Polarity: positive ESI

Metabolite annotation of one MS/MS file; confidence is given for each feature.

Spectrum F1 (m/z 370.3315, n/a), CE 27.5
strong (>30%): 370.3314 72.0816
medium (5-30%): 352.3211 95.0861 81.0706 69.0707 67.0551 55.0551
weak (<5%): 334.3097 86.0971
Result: Likely formula C22H43NO3 ([M+H]+, ion C22H44NO3+).

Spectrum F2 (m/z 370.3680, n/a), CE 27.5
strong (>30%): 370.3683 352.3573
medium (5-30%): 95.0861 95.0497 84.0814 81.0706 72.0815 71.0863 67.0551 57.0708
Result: Peaks explained: 352.3573 C23H46NO+, 72.0815 C4H10N+. The ion is C23H48NO2+.

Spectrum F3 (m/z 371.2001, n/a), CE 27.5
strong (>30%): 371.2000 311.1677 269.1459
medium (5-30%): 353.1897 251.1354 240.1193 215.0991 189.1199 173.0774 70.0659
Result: Unknown.

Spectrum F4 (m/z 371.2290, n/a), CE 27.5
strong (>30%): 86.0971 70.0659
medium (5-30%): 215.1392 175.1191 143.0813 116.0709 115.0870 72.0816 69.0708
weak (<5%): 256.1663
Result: Likely formula C17H30N4O5 ([M+H]+, ion C17H31N4O5+).

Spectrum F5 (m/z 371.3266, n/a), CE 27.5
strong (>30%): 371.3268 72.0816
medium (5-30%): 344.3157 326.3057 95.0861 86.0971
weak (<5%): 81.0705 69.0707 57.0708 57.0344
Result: The ion is C21H43N2O3+.

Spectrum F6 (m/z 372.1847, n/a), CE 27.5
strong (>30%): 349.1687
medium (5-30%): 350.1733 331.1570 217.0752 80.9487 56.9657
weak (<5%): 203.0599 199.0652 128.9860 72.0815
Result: Not annotated.

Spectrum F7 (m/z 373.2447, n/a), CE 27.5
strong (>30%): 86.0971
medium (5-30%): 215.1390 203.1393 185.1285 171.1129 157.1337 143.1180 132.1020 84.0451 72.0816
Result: Peaks explained: 171.1129 C8H15N2O2+, 157.1337 C8H17N2O+, 143.1180 C7H15N2O+, 132.1020 C6H14NO2+, 86.0971 C5H12N+, 72.0816 C4H10N+. Likely formula C17H32N4O5 ([M+H]+, ion C17H33N4O5+). Likely class: Polypeptides.

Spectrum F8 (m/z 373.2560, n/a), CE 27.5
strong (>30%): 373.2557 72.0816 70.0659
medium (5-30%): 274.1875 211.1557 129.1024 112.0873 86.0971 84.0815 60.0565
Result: Likely formula C16H32N6O4 ([M+H]+, ion C16H33N6O4+).
Candidates for C16H32N6O4 [M+H]+, with the chance of each: Arg-Val-Val, CC(C)C(NC(=O)C(NC(=O)C(N)CCCN=C(N)N)C(C)C)C(=O)O (50%) | not listed (50%)

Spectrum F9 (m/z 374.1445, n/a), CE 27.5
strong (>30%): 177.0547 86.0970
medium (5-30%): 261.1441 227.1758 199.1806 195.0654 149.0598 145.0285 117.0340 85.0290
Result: The ion is C16H24NO9+.

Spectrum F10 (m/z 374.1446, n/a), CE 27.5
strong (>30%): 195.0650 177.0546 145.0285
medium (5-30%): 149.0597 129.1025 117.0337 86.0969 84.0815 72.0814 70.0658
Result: Fragment formulas: 177.0546 C10H9O3+, 145.0285 C9H5O2+. The ion is C16H24NO9+. Likely class: Organooxygen compounds.

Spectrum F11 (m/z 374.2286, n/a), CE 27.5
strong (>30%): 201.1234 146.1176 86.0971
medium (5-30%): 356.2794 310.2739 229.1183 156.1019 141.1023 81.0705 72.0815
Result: Fragment formulas: 201.1234 C9H17N2O3+, 146.1176 C7H16NO2+, 86.0971 C5H12N+, 72.0815 C4H10N+. Likely formula C17H31N3O6 ([M+H]+, ion C17H32N3O6+). Likely class: Polypeptides.

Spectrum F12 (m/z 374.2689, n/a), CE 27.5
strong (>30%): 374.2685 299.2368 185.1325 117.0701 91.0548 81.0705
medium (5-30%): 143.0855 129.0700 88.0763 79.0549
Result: Likely formula C23H35NO3 ([M+H]+, ion C23H36NO3+).

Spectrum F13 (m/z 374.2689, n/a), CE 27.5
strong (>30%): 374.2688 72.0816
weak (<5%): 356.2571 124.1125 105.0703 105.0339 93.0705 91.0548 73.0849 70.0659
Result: The ion is C23H36NO3+.

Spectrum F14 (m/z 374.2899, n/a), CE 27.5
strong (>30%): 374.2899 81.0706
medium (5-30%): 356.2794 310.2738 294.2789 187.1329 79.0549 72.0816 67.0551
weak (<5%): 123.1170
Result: Main product ions: 356.2794 C20H38NO4+, 310.2738 C19H36NO2+, 294.2789 C19H36NO+, 81.0706 C6H9+, 72.0816 C4H10N+, 67.0551 C5H7+. Likely formula C20H39NO5 ([M+H]+, ion C20H40NO5+).
Candidates for C20H39NO5 [M+H]+, with the chance of each: CC1CC(C)C(=O)OCC(C)(O)C(O)C(C)N(C)CC(C)CC(C)(O)C1 (8%) | CC1NC(CCC(O)CCCCCCCCC(O)CC(=O)O)CCC1O (in silico) (5%) | not listed (87%)

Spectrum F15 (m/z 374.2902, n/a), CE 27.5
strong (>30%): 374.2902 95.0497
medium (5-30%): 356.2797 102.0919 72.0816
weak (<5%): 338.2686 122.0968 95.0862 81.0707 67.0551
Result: Likely formula C20H39NO5 ([M+H]+, ion C20H40NO5+).
Candidates for C20H39NO5 [M+H]+, with the chance of each: CC1CC(C)C(=O)OCC(C)(O)C(O)C(C)N(C)CC(C)CC(C)(O)C1 (25%) | CC1CN(C)C(C)C(O)C(C)(O)C(C)OC(=O)C(C)CCCC(C)(O)C1 (11%) | CCC1OC(=O)C(C)CC(C)CC(C)(O)CCCN(C)C(C)C(O)C1O (10%) | CCC1OC(=O)C(C)CC(C)CC(C)(O)CC(C)CN(C)C(O)C1(C)O (5%) | CCC1OC(=O)C(C)CCCC(O)CC(C)CN(C)C(C)C(O)C1(C)O (4%) | not listed (45%)

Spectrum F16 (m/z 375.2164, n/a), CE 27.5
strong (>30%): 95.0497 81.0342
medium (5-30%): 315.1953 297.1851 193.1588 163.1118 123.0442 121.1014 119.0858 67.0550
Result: Peaks explained: 193.1588 C13H21O+, 121.1014 C9H13+, 119.0858 C9H11+, 95.0497 C6H7O+, 81.0342 C5H5O+, 67.0550 C5H7+. The ion is C22H31O5+. Likely class: Prenol lipids.

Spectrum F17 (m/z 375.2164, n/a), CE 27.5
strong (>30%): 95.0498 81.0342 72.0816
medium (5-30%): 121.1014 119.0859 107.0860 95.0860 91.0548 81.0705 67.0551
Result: The ion is C22H31O5+.

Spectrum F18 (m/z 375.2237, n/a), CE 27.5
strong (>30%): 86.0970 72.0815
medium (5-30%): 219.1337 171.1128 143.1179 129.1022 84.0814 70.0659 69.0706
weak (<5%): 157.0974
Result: The ion is C16H31N4O6+.

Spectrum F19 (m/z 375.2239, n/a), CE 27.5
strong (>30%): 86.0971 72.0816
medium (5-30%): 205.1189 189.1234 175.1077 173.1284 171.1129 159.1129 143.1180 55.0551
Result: The ion is C16H31N4O6+.

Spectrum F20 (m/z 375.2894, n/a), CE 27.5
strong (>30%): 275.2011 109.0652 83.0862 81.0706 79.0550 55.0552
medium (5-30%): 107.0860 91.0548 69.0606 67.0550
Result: The ion is C24H39O3+.

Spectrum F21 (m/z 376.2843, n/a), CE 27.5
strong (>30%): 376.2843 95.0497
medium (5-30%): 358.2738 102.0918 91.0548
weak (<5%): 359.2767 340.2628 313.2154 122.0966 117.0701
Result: The ion is C23H38NO3+.

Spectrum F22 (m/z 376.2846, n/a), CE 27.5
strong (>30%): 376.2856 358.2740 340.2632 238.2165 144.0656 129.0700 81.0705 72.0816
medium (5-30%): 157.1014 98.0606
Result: Assigned ions: 358.2740 C23H36NO2+, 340.2632 C23H34NO+, 144.0656 C6H10NO3+. The ion is C23H38NO3+.

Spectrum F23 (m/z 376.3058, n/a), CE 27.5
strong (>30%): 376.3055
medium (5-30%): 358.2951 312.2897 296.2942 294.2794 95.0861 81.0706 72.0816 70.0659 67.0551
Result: Likely formula C20H41NO5 ([M+H]+, ion C20H42NO5+).

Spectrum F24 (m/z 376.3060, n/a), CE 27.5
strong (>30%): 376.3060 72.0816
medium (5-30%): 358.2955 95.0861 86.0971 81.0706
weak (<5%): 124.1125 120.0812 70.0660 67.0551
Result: Likely formula C20H41NO5 ([M+H]+, ion C20H42NO5+).

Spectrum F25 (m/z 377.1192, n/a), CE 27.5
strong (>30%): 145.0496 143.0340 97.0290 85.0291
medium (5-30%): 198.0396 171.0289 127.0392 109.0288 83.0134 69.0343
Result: Main product ions: 145.0496 C6H9O4+, 143.0340 C6H7O4+, 97.0290 C5H5O2+, 85.0291 C4H5O2+. Likely formula C14H17NO10 ([M+NH4]+, ion C14H21N2O10+).
Candidates for C14H17NO10 [M+NH4]+, with the chance of each: Triglochinin, N#CC(OC1OC(CO)C(O)C(O)C1O)=C(C=CC(=O)O)CC(=O)O (27%) | N#CC(OC1OC(CO)C(O)C(O)C1O)c1cc(O)c(O)c(O)c1O (in silico) (9%) | not listed (64%)

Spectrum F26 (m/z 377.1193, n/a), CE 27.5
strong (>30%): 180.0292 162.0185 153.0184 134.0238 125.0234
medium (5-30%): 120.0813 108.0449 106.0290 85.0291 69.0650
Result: Main product ions: 180.0292 C8H6NO4+, 134.0238 C7H4NO2+, 125.0234 C6H5O3+. Likely formula C14H17NO10 ([M+NH4]+, ion C14H21N2O10+).
Candidates for C14H17NO10 [M+NH4]+, with the chance of each: Triglochinin, N#CC(OC1OC(CO)C(O)C(O)C1O)=C(C=CC(=O)O)CC(=O)O (9%) | N#CC(=CC=C(CC(=O)O)C(=O)O)OC1OC(CO)C(O)C(O)C1O (5%) | not listed (86%)

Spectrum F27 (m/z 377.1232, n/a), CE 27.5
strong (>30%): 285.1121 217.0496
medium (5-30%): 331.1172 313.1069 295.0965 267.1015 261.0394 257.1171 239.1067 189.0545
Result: Likely formula C19H20O8 ([M+H]+, ion C19H21O8+).

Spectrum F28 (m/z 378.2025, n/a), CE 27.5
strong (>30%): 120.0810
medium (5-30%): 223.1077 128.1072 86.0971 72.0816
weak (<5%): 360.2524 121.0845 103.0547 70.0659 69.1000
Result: Fragments: 223.1077 C11H15N2O3+, 120.0810 C8H10N+, 86.0971 C5H12N+. Likely formula C19H27N3O5 ([M+H]+, ion C19H28N3O5+). Likely class: Polypeptides.
Candidates for C19H27N3O5 [M+H]+, with the chance of each: CC(=O)NC(CC(C)C)C(=O)NC(Cc1ccccc1)C(=O)NCC(=O)O (9%) | CCC(C)C(NC(C)=O)C(=O)NC(Cc1ccccc1)C(=O)NCC(=O)O (in silico) (3%) | not listed (88%)

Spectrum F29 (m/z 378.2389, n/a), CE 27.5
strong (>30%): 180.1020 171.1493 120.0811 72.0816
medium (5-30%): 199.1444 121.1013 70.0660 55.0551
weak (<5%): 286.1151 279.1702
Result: Likely formula C20H31N3O4 ([M+H]+, ion C20H32N3O4+).
Candidates for C20H31N3O4 [M+H]+, with the chance of each: COC(=O)C(Cc1ccccc1)NC(=O)C(NC(=O)C(N)C(C)C)C(C)C (in silico) (22%) | not listed (78%)

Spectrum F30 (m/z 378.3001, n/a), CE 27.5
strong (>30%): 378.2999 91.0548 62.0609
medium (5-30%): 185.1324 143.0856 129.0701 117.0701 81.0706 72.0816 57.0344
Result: The ion is C23H40NO3+.

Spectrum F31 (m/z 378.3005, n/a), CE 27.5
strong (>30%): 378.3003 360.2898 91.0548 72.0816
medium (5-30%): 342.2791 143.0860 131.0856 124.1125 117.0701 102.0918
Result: Fragment formulas: 360.2898 C23H38NO2+, 117.0701 C9H9+, 91.0548 C7H7+, 72.0816 C4H10N+. The ion is C23H40NO3+.

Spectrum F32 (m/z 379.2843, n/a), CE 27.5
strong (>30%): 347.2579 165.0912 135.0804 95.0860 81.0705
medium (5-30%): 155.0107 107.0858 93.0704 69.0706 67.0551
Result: Main product ions: 347.2579 C22H35O3+, 135.0804 C9H11O+, 95.0860 C7H11+, 81.0705 C6H9+. Likely formula C23H38O4 ([M+H]+, ion C23H39O4+).

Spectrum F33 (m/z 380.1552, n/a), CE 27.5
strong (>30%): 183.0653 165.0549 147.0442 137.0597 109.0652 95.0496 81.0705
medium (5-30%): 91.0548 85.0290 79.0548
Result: Peaks explained: 183.0653 C9H11O4+, 165.0549 C9H9O3+, 137.0597 C8H9O2+, 109.0652 C7H9O+, 95.0496 C6H7O+, 81.0705 C6H9+. Likely formula C15H22O10 ([M+NH4]+, ion C15H26NO10+).
Candidates for C15H22O10 [M+NH4]+, with the chance of each: Antirrhinoside, CC12OC1C(O)C1(O)C=COC(OC3OC(CO)C(O)C(O)C3O)C12 (7%) | catalpol, OCC1OC(OC2OC=CC3C(O)C4OC4(CO)C23)C(O)C(O)C1O (5%) | not listed (88%)

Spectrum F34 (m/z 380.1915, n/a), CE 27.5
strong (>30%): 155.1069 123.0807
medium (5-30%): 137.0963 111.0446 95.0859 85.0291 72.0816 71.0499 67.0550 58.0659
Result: Fragment formulas: 155.1069 C9H15O2+, 137.0963 C9H13O+, 123.0807 C8H11O+, 67.0550 C5H7+. The ion is C16H30NO9+.

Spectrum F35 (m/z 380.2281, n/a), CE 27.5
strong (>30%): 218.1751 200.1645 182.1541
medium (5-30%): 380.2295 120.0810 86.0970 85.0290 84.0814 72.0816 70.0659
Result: Fragments: 218.1751 C11H24NO3+, 200.1645 C11H22NO2+, 182.1541 C11H20NO+. The ion is C17H34NO8+.

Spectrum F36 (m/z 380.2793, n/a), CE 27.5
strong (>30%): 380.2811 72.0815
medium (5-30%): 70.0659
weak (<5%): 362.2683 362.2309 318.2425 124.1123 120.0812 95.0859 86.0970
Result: Peaks explained: 72.0815 C4H10N+, 70.0659 C4H8N+. The ion is C22H38NO4+.

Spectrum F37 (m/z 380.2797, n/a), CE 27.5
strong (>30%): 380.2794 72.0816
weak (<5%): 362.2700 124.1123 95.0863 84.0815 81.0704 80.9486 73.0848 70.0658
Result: Peaks explained: 124.1123 C8H14N+, 72.0816 C4H10N+. The ion is C22H38NO4+.

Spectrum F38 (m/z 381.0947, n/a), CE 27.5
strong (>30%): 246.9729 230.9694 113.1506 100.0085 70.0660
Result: Unknown.
